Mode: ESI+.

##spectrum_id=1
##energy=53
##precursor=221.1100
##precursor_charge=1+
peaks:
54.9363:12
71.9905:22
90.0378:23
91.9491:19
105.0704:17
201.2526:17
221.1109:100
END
[M+H]+ of C12H16N2S: Xylazine, Cc1cccc(C)c1NC1=NCCCS1, or an isomer much like it. Likely class: Benzene and substituted derivatives. It comes off at 1389 s.
Structure candidates for C12H16N2S [M+H]+, most likely first: 0.45 Xylazine, Cc1cccc(C)c1NC1=NCCCS1 | 0.55 other
Fragment ions: 71.9905: C2H2NS+ | 90.0378: C3H8NS+ | 105.0704: C8H9+ | 221.1109: C12H17N2S+ (precursor)

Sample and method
Source: Rattus norvegicus
Acquired on: Thermo Q Exactive Orbitrap
Time: 3 weeks treatment
Treatment: vehicle (saline)
Health: chronic social isolation (depression model)
Material: serum
Run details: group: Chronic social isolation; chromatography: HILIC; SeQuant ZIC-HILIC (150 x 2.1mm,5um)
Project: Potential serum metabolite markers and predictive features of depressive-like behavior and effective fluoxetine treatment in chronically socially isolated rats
